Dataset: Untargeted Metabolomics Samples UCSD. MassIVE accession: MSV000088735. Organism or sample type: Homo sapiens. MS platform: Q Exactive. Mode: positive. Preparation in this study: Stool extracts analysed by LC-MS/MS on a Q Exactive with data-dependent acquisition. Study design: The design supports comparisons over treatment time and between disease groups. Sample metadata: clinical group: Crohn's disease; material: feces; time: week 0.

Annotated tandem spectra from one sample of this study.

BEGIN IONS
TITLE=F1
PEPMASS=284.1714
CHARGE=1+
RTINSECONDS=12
110.0714 100 C5H8N3+ (C7H14N2O3 lost)
156.0768 49 C6H10N3O2+ (C6H12N2O lost)
171.0978 29
84.0808 14 C5H10N+
249.0979 13
221.1031 12 C10H13N4O2+ (C2H9NO lost)
129.1023 9 C6H13N2O+ (C6H9N3O2 lost)
267.1088 9
284.1714 9 C12H22N5O3+ precursor
266.1610 8 C12H20N5O2+ (H2O lost)
176.0818 6 C9H10N3O+ (C3H12N2O2 lost)
111.0746 4
89.0596 4
130.0865 4
147.1127 4
84.0445 3
218.9836 3
147.0767 3
END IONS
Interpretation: Ion C12H22N5O3+, likely [M+H]+ of C12H21N5O3; structure open. Likely class: Carboxylic acids and derivatives. Estimated probability 0.96.
Chance of each structure for C12H21N5O3 [M+H]+: Histidinyl-Lysine, NCCCCC(NC(=O)C(N)Cc1c[nH]cn1)C(=O)O, p=19% | something else, p=81%

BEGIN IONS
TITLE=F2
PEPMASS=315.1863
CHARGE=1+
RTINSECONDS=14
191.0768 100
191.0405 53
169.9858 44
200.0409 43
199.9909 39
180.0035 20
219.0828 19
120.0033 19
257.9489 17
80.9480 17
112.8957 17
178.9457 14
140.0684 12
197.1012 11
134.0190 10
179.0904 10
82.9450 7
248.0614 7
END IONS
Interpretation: No annotation.

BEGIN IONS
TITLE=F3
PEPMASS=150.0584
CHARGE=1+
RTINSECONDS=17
104.0528 100 C4H10NS+ (CH2O2 lost)
56.0499 96 C3H6N+ (C2H6O2S lost)
133.0319 77 C5H9O2S+ (NH3 lost)
61.0110 29 C2H5S+ (C3H7NO2 lost)
102.0549 28 C4H8NO2+ (CH4S lost)
150.0583 12 C5H12NO2S+ precursor
87.0263 11 C4H7S+ (CH5NO2 lost)
74.0602 8 C3H8NO+ (C2H4OS lost)
134.0353 5
84.0444 5 C4H6NO+ (CH6OS lost)
105.0561 4
74.0238 4 C2H4NO2+ (C3H8S lost)
57.0532 3
85.0477 2
85.0284 2 C4H5O2+ (CH7NS lost)
END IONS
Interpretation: Neutral formula C5H11NO2S ([M+H]+); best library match Methionine, SMILES CSCCC(N)C(=O)O. Belongs to Carboxylic acids and derivatives.

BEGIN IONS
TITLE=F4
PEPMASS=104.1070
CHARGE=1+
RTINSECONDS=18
104.1069 100 C5H14NO+ precursor
86.0964 40 C5H12N+ (H2O lost)
60.0811 15 C3H10N+ (C2H4O lost)
87.0997 4
69.0701 2 C5H9+ (H2O + NH3 lost)
61.0110 2
58.0655 2 C3H8N+ (C2H6O lost)
56.0499 1
60.0447 1
END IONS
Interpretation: Ion formula C5H14NO+; adduct and structure open. Estimated probability 1.00.

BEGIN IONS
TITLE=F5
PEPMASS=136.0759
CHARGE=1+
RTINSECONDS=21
91.0542 100 C7H7+ (CH3NO lost)
136.0759 80 C8H10NO+ precursor
119.0493 64 C8H7O+ (NH3 lost)
92.0575 8
120.0526 5
118.0652 4
87.0998 3
109.0649 3
107.0492 3
END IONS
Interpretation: Ion formula C8H10NO+; adduct and structure open. Possibly formed in the source. Estimated probability 1.00.

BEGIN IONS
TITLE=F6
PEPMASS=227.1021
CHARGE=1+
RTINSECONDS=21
116.0707 100 C5H10NO2+ (C5H5NO2 lost)
84.0444 97 C4H6NO+ (C6H9NO3 lost)
183.1130 65 C9H15N2O2+ (CO2 lost)
72.0810 56 C4H10N+ (C6H5NO4 lost)
118.0863 42 C5H12NO2+ (C5H3NO2 lost)
227.1015 42 C10H15N2O4+ precursor
70.0654 38 C4H8N+ (C6H7NO4 lost)
209.1285 28
128.0319 14
83.0604 13 C4H7N2+ (C6H8O4 lost)
181.0972 13 C9H13N2O2+ (CH2O2 lost)
110.0713 12
209.0923 9 C10H13N2O3+ (H2O lost)
84.0808 6 C5H10N+ (C5H5NO4 lost)
125.0711 5 C6H9N2O+ (C4H6O3 lost)
138.0916 5 C8H12NO+ (C2H3NO3 lost)
155.1179 5 C8H15N2O+ (C2O3 lost)
117.0739 5
END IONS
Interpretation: Ion formula C10H15N2O4+; adduct and structure open. Likely class: Carboxylic acids and derivatives. Estimated probability 0.99.

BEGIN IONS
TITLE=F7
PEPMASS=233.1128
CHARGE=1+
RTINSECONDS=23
86.0964 100 C5H12N+ (C4H5NO5 lost)
72.0810 60 C4H10N+ (C5H7NO5 lost)
118.0863 41 C5H12NO2+ (C4H5NO3 lost)
187.1079 28 C8H15N2O3+ (CH2O2 lost)
152.0706 22 C8H10NO2+ (CH7NO3 lost)
88.0393 21 C3H6NO2+ (C6H11NO3 lost)
198.0763 18 C9H12NO4+ (H2O + NH3 lost)
127.0867 15 C6H11N2O+ (C3H6O4 lost)
173.0921 10 C7H13N2O3+ (C2H4O2 lost)
87.0553 10 C3H7N2O+ (C6H10O4 lost)
129.1023 7 C6H13N2O+ (C3H4O4 lost)
120.0656 7
233.1130 6 C9H17N2O5+ precursor
87.0998 6
215.1026 6 C9H15N2O4+ (H2O lost)
142.0864 5 C7H12NO2+ (C2H5NO3 lost)
138.0528 5
169.0971 5 C8H13N2O2+ (CH2O2 + H2O lost)
END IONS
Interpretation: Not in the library, but it fragments like aspartylleucine (CC(C)CC(NC(=O)C(N)CC(=O)O)C(=O)O) offset by -14.0157 = -CH2. Ion C9H17N2O5+, neutral C9H16N2O5. Suggests one CH2 fewer (demethylated form or lower homolog). The formula is firmer than the structure.

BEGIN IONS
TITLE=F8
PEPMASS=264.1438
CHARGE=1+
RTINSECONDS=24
200.1283 100 C10H18NO3+ (CH2O2 + H2O lost)
246.1334 93 C11H20NO5+ (H2O lost)
228.1228 78 C11H18NO4+ (2 H2O lost)
150.0583 70
86.0964 45 C5H12N+ (C6H10O6 lost)
88.0393 38 C3H6NO2+ (C8H16O4 lost)
104.0528 32
133.0319 29
171.0763 27
218.1385 23 C10H20NO4+ (CH2O2 lost)
56.0499 19 C3H6N+
182.1177 18 C10H16NO2+ (CH6O4 lost)
219.0797 18
131.0578 15
61.0110 14
159.0586 13
205.0641 13
229.1264 12
END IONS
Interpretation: Ion C11H22NO6+, likely [M+H]+ of C11H21NO6; structure open. Likely class: Carboxylic acids and derivatives. Estimated probability 0.98.
Chance of each structure for C11H21NO6 [M+H]+: CC(C)CC(NCC(=O)C(O)C(O)CO)C(=O)O, p=14% | something else, p=86%

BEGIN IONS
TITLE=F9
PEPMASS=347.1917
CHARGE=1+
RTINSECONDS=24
72.0810 100 C4H10N+
147.0766 55 C5H11N2O3+
86.0964 48 C5H12N+
185.0559 38 C7H9N2O4+ (C7H18N2O2 lost)
106.0499 37 C3H8NO3+
173.1285 36 C8H17N2O2+ (C6H10N2O4 lost)
130.0500 34 C5H8NO3+
197.1287 23 C10H17N2O2+ (C4H10N2O4 lost)
196.1447 21 C10H18N3O+ (C4H9NO5 lost)
231.0611 19 C8H11N2O6+ (C6H16N2 lost)
88.0393 19 C3H6NO2+
129.1023 19 C6H13N2O+
84.0444 19 C4H6NO+
187.1443 18 C9H19N2O2+ (C5H8N2O4 lost)
118.0863 18 C5H12NO2+
203.0664 17 C7H11N2O5+ (C7H16N2O lost)
70.0654 15 C4H8N+
215.1390 14 C10H19N2O3+ (C4H8N2O3 lost)
END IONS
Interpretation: Ion C14H27N4O6+, likely [M+H]+ of C14H26N4O6; structure open. Estimated probability 0.93.

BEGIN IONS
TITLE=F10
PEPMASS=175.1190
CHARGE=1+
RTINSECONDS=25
70.0653 100 C4H8N+ (C2H7N3O2 lost)
175.1189 93 C6H15N4O2+ precursor
60.0560 80
116.0706 68 C5H10NO2+ from *CCCC(N)C(=O)O
72.0810 29 C4H10N+ (C2H5N3O2 lost)
130.0976 25 C5H12N3O+ (CH3NO lost)
158.0923 23 C6H12N3O2+ (NH3 lost)
129.1022 11
118.0862 10
112.0869 9 C5H10N3+ (CH5NO2 lost)
84.0808 6
157.1082 6 C6H13N4O+ (H2O lost)
159.0763 6
130.0866 5
113.0709 5 C5H9N2O+ (CH6N2O lost)
71.0687 4
117.0739 4
86.0964 3
END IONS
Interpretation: C6H14N4O2, seen as [M+H]+. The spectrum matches Arginine, OC(=O)C(N)CCCNC(=N)N (MSI level 2).

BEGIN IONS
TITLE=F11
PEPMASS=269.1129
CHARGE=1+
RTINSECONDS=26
182.0814 100 C9H12NO3+ (C3H5NO2 lost)
60.0448 71 C2H6NO+
136.0759 55 C8H10NO+ (C4H7NO4 lost)
165.0546 53 C9H9O3+ (C3H8N2O2 lost)
137.0460 44
223.1076 32 C11H15N2O3+ (CH2O2 lost)
110.0713 21
269.1127 19 C12H17N2O5+ precursor
183.0846 9
251.1026 7 C12H15N2O4+ (H2O lost)
152.0568 6
178.0863 6 C10H12NO2+ (C2H5NO3 lost)
123.0441 5 C7H7O2+ (C5H10N2O3 lost)
137.0791 5
147.0441 5 C9H7O2+ (C3H10N2O3 lost)
156.0766 5
224.1112 5
120.0810 4
END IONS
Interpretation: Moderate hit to Ser-Tyr, c1cc(O)ccc1CC(NC(=O)C(N)CO)C(=O)O; C12H16N2O5 as [M+H]+. The formula is firmer than the structure. (Carboxylic acids and derivatives)

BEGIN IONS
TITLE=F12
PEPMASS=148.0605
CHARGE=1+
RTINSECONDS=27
84.0444 100 C4H6NO+ (CH2O2 + H2O lost)
84.0808 60
130.0500 36 C5H8NO3+ (H2O lost)
102.0549 32 C4H8NO2+ (CH2O2 lost)
130.0864 27
56.0499 8 C3H6N+ (C2H4O4 lost)
148.0605 7 C5H10NO4+ precursor
104.0528 6
85.0477 5
85.0841 5
133.0319 4
131.0533 3
131.0897 3
END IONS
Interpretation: glutamic acid, NC(CCC(=O)O)C(=O)O; C5H9NO4, [M+H]+. No standard was run. Estimated probability 0.99.
Chance of each structure for C5H9NO4 [M+H]+: glutamic acid, NC(CCC(=O)O)C(=O)O, p=99% | something else, p=1%

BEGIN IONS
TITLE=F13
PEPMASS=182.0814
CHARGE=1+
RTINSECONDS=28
136.0759 100 C8H10NO+ tyrosine immonium
113.9637 50
165.0546 43 C9H9O3+ (NH3 lost)
123.0441 34 C7H7O2+ (C2H5NO lost)
119.0492 22 C8H7O+ (CH5NO2 lost)
147.0441 18 C9H7O2+ (H2O + NH3 lost)
141.9587 14
137.0791 9
131.9744 8
72.9373 7
159.9691 6
91.0541 5 C7H7+ benzyl/tropylium
166.0579 5
182.0813 4 C9H12NO3+ precursor
124.0475 3
90.9476 3
97.9687 2
95.0490 2
END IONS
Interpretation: Tyrosine, NC(Cc1ccc(O)cc1)C(=O)O; C9H11NO3, [M+H]+. No standard was run. Likely class: Carboxylic acids and derivatives. Estimated probability 0.95.
Chance of each structure for C9H11NO3 [M+H]+: Tyrosine, NC(Cc1ccc(O)cc1)C(=O)O, p=95% | something else, p=5%

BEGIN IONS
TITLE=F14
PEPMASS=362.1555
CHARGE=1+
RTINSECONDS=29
120.0656 100 C4H10NO3+
215.1389 91 C10H19N2O3+ (C4H5NO5 lost)
86.0964 80 C5H12N+
217.0817 58 C8H13N2O5+ (C6H11NO3 lost)
197.1287 56 C10H17N2O2+ (C4H7NO6 lost)
72.0810 53 C4H10N+
102.0549 44 C4H8NO2+
118.0863 43 C5H12NO2+
129.0659 36 C5H9N2O2+
84.0444 33 C4H6NO+
181.0608 31 C8H9N2O3+ (C6H15NO5 lost)
245.0766 25 C9H13N2O6+ (C5H11NO2 lost)
74.0602 23 C3H8NO+
201.1236 22 C9H17N2O3+ (C5H7NO5 lost)
199.0715 18 C8H11N2O4+ (C6H13NO4 lost)
187.1443 15 C9H19N2O2+ (C5H5NO6 lost)
70.0654 15 C4H8N+
88.0393 15 C3H6NO2+
END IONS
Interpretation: Ion C14H24N3O8+, likely [M+H]+ of C14H23N3O8; structure open. Estimated probability 0.98.

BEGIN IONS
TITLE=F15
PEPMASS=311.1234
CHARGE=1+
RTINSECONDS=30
136.0759 100 C8H10NO+ (C6H9NO5 lost)
182.0813 88 C9H12NO3+ (C5H7NO3 lost)
247.1074 84 C13H15N2O3+ (CH2O2 + H2O lost)
84.0444 49 C4H6NO+
293.1128 48 C14H17N2O5+ (H2O lost)
165.0546 39 C9H9O3+ (C5H10N2O3 lost)
120.0808 37 C8H10N+ (C6H9NO6 lost)
70.0653 16
241.1156 13
142.0475 12
213.1234 11 C10H17N2O3+ (C4H2O3 lost)
248.1112 11
102.0549 10 C4H8NO2+
183.0846 10
202.0865 10 C12H12NO2+ (C2H7NO4 lost)
294.1165 9
137.0793 8
110.0713 7
END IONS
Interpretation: Level 3: C14H18N2O6 | [M+H]+ | alpha-Glutamyl-Tyrosine or isomer | NC(CCC(=O)O)C(=O)NC(Cc1ccc(O)cc1)C(=O)O. (Organic acids and derivatives / Carboxylic acids and derivatives)

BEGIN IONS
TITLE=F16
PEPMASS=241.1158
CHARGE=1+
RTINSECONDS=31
241.1156 100 C9H18N2NaO4+ precursor
128.0319 69 C3H7NNaO3+ (C6H11NO lost)
83.0604 20 C4H7N2+ (C5H11NaO4 lost)
127.0504 10 C5H7N2O2+ (C4H11NaO2 lost)
86.0964 10 C5H12N+ (C4H6NNaO4 lost)
196.1447 8
84.0444 5 C4H6NO+ (C5H12NNaO3 lost)
197.1285 5
211.1054 5 C8H16N2NaO3+ (CH2O lost)
120.0808 4 C8H10N+ (CH8NNaO4 lost)
129.0660 3 C5H9N2O2+ (C4H9NaO2 lost)
84.0808 3 C5H10N+ (C4H8NNaO4 lost)
151.9834 3
129.0352 3
132.1022 3
70.0653 2
120.0113 2
74.0602 2
END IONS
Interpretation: Ion C9H18N2NaO4+, likely [M+Na]+ of C9H18N2O4; structure open. Likely class: Carboxylic acids and derivatives. Estimated probability 0.95.

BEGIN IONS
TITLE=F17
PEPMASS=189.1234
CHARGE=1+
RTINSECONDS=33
86.0963 100 C5H12N+ (C3H5NO3 lost)
143.1179 76 C7H15N2O+ (CH2O2 lost)
132.1019 51 C6H14NO2+ (C2H3NO lost)
75.0554 26 C2H7N2O+ (C6H10O2 lost)
144.1211 6
87.0997 6
69.0700 4
133.1052 3
189.1233 3 C8H17N2O3+ precursor
END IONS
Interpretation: Ion formula C8H17N2O3+; adduct and structure open. Likely class: Carboxylic acids and derivatives. Estimated probability 1.00.

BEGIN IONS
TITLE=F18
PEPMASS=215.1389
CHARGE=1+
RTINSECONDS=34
116.0706 100 C5H10NO2+ from *N1CCCC1C(=O)O
72.0810 55 C4H10N+ valine immonium
70.0654 12 C4H8N+ pyrrolinium (proline/pyrrolidine immonium)
215.1388 11 C10H19N2O3+ precursor
117.0739 5
55.0547 3 C4H7+ (C6H12N2O3 lost)
73.0843 3
END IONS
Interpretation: C10H18N2O3, seen as [M+H]+. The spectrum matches Valylproline, C(N)(C(=O)N1CCCC1C(=O)O)C(C)C (MSI level 2). Class: Organic acids and derivatives > Carboxylic acids and derivatives.

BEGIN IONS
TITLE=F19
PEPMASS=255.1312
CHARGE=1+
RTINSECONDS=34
255.1313 100 C10H20N2NaO4+ precursor
142.0476 53 C4H9NNaO3+ (C6H11NO lost)
211.1053 24 C8H16N2NaO3+ (C2H4O lost)
98.0212 5 C2H5NNaO2+ (C8H15NO2 lost)
110.0713 5
86.0964 4 C5H12N+ (C5H8NNaO4 lost)
120.0809 3 C8H10N+ (C2H10NNaO4 lost)
212.1088 3
89.0596 3 C4H9O2+ (C6H11N2NaO2 lost)
143.0508 2
72.0810 2
133.0861 2
239.1487 1
156.0769 1
END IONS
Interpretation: Ion C10H20N2NaO4+, likely [M+Na]+ of C10H20N2O4; structure open. Likely class: Carboxylic acids and derivatives. Estimated probability 0.95.
Chance of each structure for C10H20N2O4 [M+Na]+: Thr-Ile, CCC(C)C(NC(=O)C(N)C(C)O)C(=O)O, p=20% | Threonylleucine, CC(C)CC(NC(=O)C(N)C(C)O)C(=O)O, p=10% | Ile-Thr, CCC(C)C(N)C(=O)NC(C(=O)O)C(C)O, p=4% | something else, p=66%

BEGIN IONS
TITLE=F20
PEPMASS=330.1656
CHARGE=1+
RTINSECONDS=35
197.1287 100 C10H17N2O2+ (C4H7NO4 lost)
196.1447 89 C10H18N3O+ (C4H6O5 lost)
90.0549 78 C3H8NO2+
86.0964 71 C5H12N+
70.0653 51 C4H8N+
313.1867 46
215.1389 31 C10H19N2O3+ (C4H5NO3 lost)
185.0922 30 C8H13N2O3+ (C6H11NO3 lost)
84.0444 29 C4H6NO+
225.1232 28 C11H17N2O3+ (C3H7NO3 lost)
224.1392 27 C11H18N3O2+ (C3H6O4 lost)
214.1550 27 C10H20N3O2+ (C4H4O4 lost)
83.0604 25 C4H7N2+
129.0659 21 C5H9N2O2+
141.0660 14 C6H9N2O2+ (C8H15NO4 lost)
72.0810 13 C4H10N+
213.0870 13 C9H13N2O4+ (C5H11NO2 lost)
242.1496 13 C11H20N3O3+ (C3H4O3 lost)
END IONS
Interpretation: Best ion formula, uncertain: C14H24N3O6+. Estimated probability 0.53.

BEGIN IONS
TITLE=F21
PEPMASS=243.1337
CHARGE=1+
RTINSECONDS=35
86.0964 100 C5H12N+ (C6H7NO4 lost)
197.1287 88 C10H17N2O2+ (CH2O2 lost)
84.0444 77 C4H6NO+ (C7H13NO3 lost)
132.1020 49 C6H14NO2+ (C5H5NO2 lost)
129.0659 40 C5H9N2O2+ (C6H10O2 lost)
243.1336 10 C11H19N2O4+ precursor
198.1321 10
69.0701 7 C5H9+ (C6H10N2O4 lost)
87.0997 5
169.1335 4 C9H17N2O+ (C2H2O3 lost)
83.0604 4
133.1053 3
116.0706 3 C5H10NO2+ (C6H9NO2 lost)
85.0477 3
141.0659 3
130.0693 2
84.0808 2 C5H10N+ (C6H9NO4 lost)
225.1232 2 C11H17N2O3+ (H2O lost)
END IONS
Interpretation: Level 3: related to the [M+H]+ ion of Pyroglutamylvaline, CC(C)C(NC(=O)C1CCC(=O)N1)C(=O)O, with +CH2 (+14.0157 Da). Ion C11H19N2O4+, neutral C11H18N2O4. Likely change: one more CH2 (methylated form or homolog). The link is tentative.

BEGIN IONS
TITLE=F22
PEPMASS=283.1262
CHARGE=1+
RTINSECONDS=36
283.1262 100 C11H20N2NaO5+ precursor
170.0423 53 C5H9NNaO4+ (C6H11NO lost)
169.0583 43 C5H10N2NaO3+ (C6H10O2 lost)
152.0318 42 C5H7NNaO3+ (C6H13NO2 lost)
151.0478 25 C5H8N2NaO2+ (C6H12O3 lost)
110.0713 10
154.0838 9 C6H13NNaO2+ (C5H7NO3 lost)
72.0810 6 C4H10N+
197.1286 6 C10H17N2O2+ (CH3NaO3 lost)
243.1338 5 C11H19N2O4+ (HNaO lost)
265.1156 5 C11H18N2NaO4+ (H2O lost)
180.0270 4 C6H7NNaO4+ (C5H13NO lost)
86.0964 4 C5H12N+ (C6H8NNaO5 lost)
70.0654 3 C4H8N+
153.0352 3
123.0531 3 C4H8N2NaO+ (C7H12O4 lost)
266.0997 3 C11H17NNaO5+ (NH3 lost)
171.0452 3
END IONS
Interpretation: Ion C11H20N2NaO5+, likely [M+Na]+ of C11H20N2O5; structure open. Likely class: Carboxylic acids and derivatives. Estimated probability 0.96.

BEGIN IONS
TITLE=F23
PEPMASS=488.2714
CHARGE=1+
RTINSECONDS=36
217.1182 100 C9H17N2O4+
70.0654 57 C4H8N+
173.1285 33 C8H17N2O2+
201.1236 21 C9H17N2O3+
288.1553 15 C12H22N3O5+
141.1024 10 C7H13N2O+
169.0972 10 C8H13N2O2+
218.1218 8
86.0964 5 C5H12N+
129.1024 5 C6H13N2O+
199.1078 5 C9H15N2O3+
74.0602 4 C3H8NO+
72.0809 4 C4H10N+
272.1601 4
177.0548 4
101.0710 4
270.1442 3
116.0707 3
END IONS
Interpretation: Ion C21H38N5O8+, likely [M+H]+ of C21H37N5O8; structure open. Likely class: Polypeptides. Estimated probability 0.99.

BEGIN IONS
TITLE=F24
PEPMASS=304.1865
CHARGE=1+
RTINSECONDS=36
143.1180 100 C7H15N2O+ (C6H11NO4 lost)
134.0813 93 C5H12NO3+ (C8H14N2O2 lost)
72.0810 70 C4H10N+
116.0706 29 C5H10NO2+ (C8H16N2O3 lost)
86.0964 23 C5H12N+
171.1127 22 C8H15N2O2+ (C5H11NO3 lost)
187.1442 20 C9H19N2O2+ (C4H7NO3 lost)
176.0659 18 C5H10N3O4+ (C8H16O lost)
74.0602 18 C3H8NO+
215.1388 14 C10H19N2O3+ (C3H7NO2 lost)
286.1759 10 C13H24N3O4+ (H2O lost)
56.0499 6 C3H6N+
144.1213 6
144.0657 6 C6H10NO3+ (C7H16N2O2 lost)
135.0847 5
201.1236 5 C9H17N2O3+ (C4H9NO2 lost)
132.1020 5 C6H14NO2+ (C7H12N2O3 lost)
101.0709 4 C4H9N2O+
END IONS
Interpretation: Ion C13H26N3O5+, likely [M+H]+ of C13H25N3O5; structure open. Estimated probability 0.98.

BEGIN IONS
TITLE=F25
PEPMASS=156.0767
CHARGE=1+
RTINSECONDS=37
110.0713 100 C5H8N3+ histidine immonium
156.0767 20 C6H10N3O2+ precursor
106.9919 13
125.0026 10
86.0964 8
111.0746 6
95.0603 6 C5H7N2+ (CH3NO2 lost)
97.0076 3
83.0604 3
111.9683 3
112.0756 2
70.0654 2
END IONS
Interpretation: histidine, NC(Cc1c[nH]cn1)C(=O)O; C6H9N3O2, [M+H]+. No standard was run. Likely class: Carboxylic acids and derivatives. Estimated probability 0.94.
Chance of each structure for C6H9N3O2 [M+H]+: histidine, NC(Cc1c[nH]cn1)C(=O)O, p=94% | something else, p=6%

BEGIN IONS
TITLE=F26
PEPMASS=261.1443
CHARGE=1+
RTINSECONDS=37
197.1286 100 C10H17N2O2+ (CH2O2 + H2O lost)
86.0964 61 C5H12N+ (C6H9NO5 lost)
243.1337 53 C11H19N2O4+ (H2O lost)
132.1020 48 C6H14NO2+ (C5H7NO3 lost)
84.0444 48 C4H6NO+ (C7H15NO4 lost)
129.0659 27 C5H9N2O2+ (C6H12O3 lost)
242.1496 24
198.1321 13
83.0604 11 C4H7N2+ (C7H14O5 lost)
102.0549 9 C4H8NO2+ (C7H13NO3 lost)
244.1372 8
225.1231 6 C11H17N2O3+ (2 H2O lost)
143.1179 5 C7H15N2O+ (C4H6O4 lost)
133.1053 4
196.1447 4
87.0997 3
169.1334 3
69.0701 3
END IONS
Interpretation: Ion C11H21N2O5+, likely [M+H]+ of C11H20N2O5; structure open. Likely class: Carboxylic acids and derivatives. Estimated probability 0.99.
Chance of each structure for C11H20N2O5 [M+H]+: glutamylisoleucine, CCC(C)C(NC(=O)C(N)CCC(=O)O)C(=O)O, p=43% | Glu-Leu, CC(C)CC(NC(=O)C(N)CCC(=O)O)C(=O)O, p=3% | gamma-Glu-Ile, CCC(C)C(NC(=O)CCC(N)C(=O)O)C(=O)O, p=3% | something else, p=51%

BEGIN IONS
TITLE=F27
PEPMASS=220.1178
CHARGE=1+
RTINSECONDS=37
90.0549 100 C3H8NO2+ (C6H10O3 lost)
60.0448 66
132.1021 47
86.0964 40 C5H12N+ (C4H6O5 lost)
220.1178 35 C9H18NO5+ precursor
202.1076 30 C9H16NO4+ (H2O lost)
173.1286 25
184.0970 23 C9H14NO3+ (2 H2O lost)
175.0867 20
116.0343 16 C4H6NO3+ (C5H12O2 lost)
124.0758 10 C7H10NO+ (C2H8O4 lost)
133.1054 7
85.0648 7 C5H9O+ (C4H9NO4 lost)
98.0236 7 C4H4NO2+ (C5H14O3 lost)
72.0446 7 C3H6NO+ (C6H12O4 lost)
158.0600 7
103.0753 7 C5H11O2+ (C4H7NO3 lost)
90.9766 6
END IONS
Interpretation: [M+H]+ of C9H17NO5. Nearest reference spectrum pantothenic acid, CC(C)(CO)C(O)C(=O)NCCC(=O)O; the fit is partial, so an isomer is as likely. Belongs to Organic oxygen compounds > Organooxygen compounds.

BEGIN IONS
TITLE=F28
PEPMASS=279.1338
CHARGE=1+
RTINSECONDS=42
116.0706 100 C5H10NO2+ from *N1CCCC1C(=O)O
136.0759 93 C8H10NO+ tyrosine immonium
279.1336 15 C14H19N2O4+ precursor
70.0654 14 C4H8N+ pyrrolinium (proline/pyrrolidine immonium)
137.0791 8
117.0739 6
119.0492 5 C8H7O+ (C6H12N2O3 lost)
114.0550 4 C5H8NO2+ from *N1CCCC1C(=O)O
147.0441 4 C9H7O2+ (C5H12N2O2 lost)
262.1071 3 C14H16NO4+ (NH3 lost)
91.0541 3 C7H7+ benzyl/tropylium
121.0648 2 C8H9O+ (C6H10N2O3 lost)
END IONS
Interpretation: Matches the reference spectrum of tyrosyl-proline. Formula C14H18N2O4, ion [M+H]+, structure NC(Cc1ccc(O)cc1)C(=O)N1CCCC1C(=O)O. Compound class: Organic acids and derivatives > Carboxylic acids and derivatives.

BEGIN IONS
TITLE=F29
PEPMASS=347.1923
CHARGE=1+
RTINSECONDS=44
173.1285 100 C8H17N2O2+ (C6H10N2O4 lost)
86.0964 59 C5H12N+
201.1236 38 C9H17N2O3+ (C5H10N2O3 lost)
216.0977 24 C8H14N3O4+ (C6H13NO2 lost)
188.1032 23 C7H14N3O3+ (C7H13NO3 lost)
74.0602 22 C3H8NO+
60.0448 22 C2H6NO+
143.0818 19 C6H11N2O2+
87.0555 18 C3H7N2O+
329.1818 17 C14H25N4O5+ (H2O lost)
132.1021 16 C6H14NO2+
147.0768 15 C5H11N2O3+
171.0767 15 C7H11N2O3+ (C7H16N2O3 lost)
72.0811 13 C4H10N+
129.0663 12 C5H9N2O2+
70.0654 11 C4H8N+
174.1324 10
84.0809 10 C5H10N+
END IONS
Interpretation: Ion C14H27N4O6+, likely [M+H]+ of C14H26N4O6; structure open. Estimated probability 0.97.
